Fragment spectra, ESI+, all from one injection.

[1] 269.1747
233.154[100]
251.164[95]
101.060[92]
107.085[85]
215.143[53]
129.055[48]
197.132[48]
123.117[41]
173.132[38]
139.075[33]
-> Composition C15H25O4+; not identified further. Confidence 1.00. Eluted at 6.7 min.
Peaks:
- 251.164: C15H23O3+ (H2O lost)
- 233.154: C15H21O2+ (2 H2O lost)
- 215.143: C15H19O+ (3 H2O lost)
- 197.132: C15H17+ (H8O4 lost)
- 173.132: C13H17+ (C2H8O4 lost)
- 139.075: C8H11O2+ (C7H14O2 lost)
- 129.055: C6H9O3+ (C9H16O lost)
- 107.085: C8H11+ (C7H14O4 lost)
- 101.060: C5H9O2+ (C10H16O2 lost)

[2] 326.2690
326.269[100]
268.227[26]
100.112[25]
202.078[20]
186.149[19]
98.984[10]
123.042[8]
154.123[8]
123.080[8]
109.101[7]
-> Composition C19H36NO3+; not identified further. Confidence 0.95. Eluted at 6.8 min.
Peaks:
- 326.269: precursor
- 268.227: C16H30NO2+ (C3H6O lost)
- 186.149: C10H20NO2+ (C9H16O lost)
- 154.123: C9H16NO+ (C10H20O2 lost)
- 109.101: C8H13+
- 100.112: C6H14N+

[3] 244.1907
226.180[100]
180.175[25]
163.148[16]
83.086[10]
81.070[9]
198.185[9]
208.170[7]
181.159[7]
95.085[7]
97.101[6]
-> Likely formula C13H25NO3 ([M+H]+, ion C13H26NO3+). Likely class: Fatty Acyls. Confidence 0.99. Eluted at 6.8 min.
Possible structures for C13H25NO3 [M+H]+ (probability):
- 13-amino-13-oxotridecanoic acid, NC(=O)CCCCCCCCCCCC(=O)O (in silico), p=0.21
- none of these, p=0.79
Peaks:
- 226.180: C13H24NO2+ (H2O lost)
- 208.170: C13H22NO+ (2 H2O lost)
- 198.185: C12H24NO+ (CH2O2 lost)
- 181.159: C12H21O+ (CH5NO2 lost)
- 180.175: C12H22N+ (CH2O2 + H2O lost)
- 163.148: C12H19+ (CH7NO3 lost)
- 97.101: C7H13+ (C6H13NO3 lost)
- 95.085: C7H11+ (C6H15NO3 lost)
- 83.086: C6H11+ (C7H15NO3 lost)
- 81.070: C6H9+ (C7H17NO3 lost)

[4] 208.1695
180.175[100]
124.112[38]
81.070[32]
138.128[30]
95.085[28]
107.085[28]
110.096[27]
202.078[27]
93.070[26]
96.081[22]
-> Composition C13H22NO+; not identified further. Confidence 0.97. Eluted at 6.8 min.
Peaks:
- 180.175: C12H22N+ (CO lost)
- 138.128: C9H16N+ (C4H6O lost)
- 124.112: C8H14N+ (C5H8O lost)
- 110.096: C7H12N+ (C6H10O lost)
- 107.085: C8H11+ (C5H11NO lost)
- 96.081: C6H10N+ (C7H12O lost)
- 95.085: C7H11+ (C6H11NO lost)
- 93.070: C7H9+ (C6H13NO lost)
- 81.070: C6H9+ (C7H13NO lost)

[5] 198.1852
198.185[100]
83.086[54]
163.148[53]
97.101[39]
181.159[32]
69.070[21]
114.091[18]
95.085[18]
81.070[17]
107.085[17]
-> Composition C12H24NO+; not identified further. Confidence 1.00. Eluted at 6.8 min.
Peaks:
- 198.185: precursor
- 181.159: C12H21O+ (NH3 lost)
- 163.148: C12H19+ (H2O + NH3 lost)
- 114.091: C6H12NO+ (C6H12 lost)
- 107.085: C8H11+ (C4H13NO lost)
- 97.101: C7H13+ (C5H11NO lost)
- 95.085: C7H11+ (C5H13NO lost)
- 83.086: C6H11+ (C6H13NO lost)
- 81.070: C6H9+ (C6H15NO lost)
- 69.070: C5H9+ (C7H15NO lost)

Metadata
Source given for the study: environmental samples
Material: algae extract
Method: laboratory 19
Extract: PPL solid-phase extraction
Title: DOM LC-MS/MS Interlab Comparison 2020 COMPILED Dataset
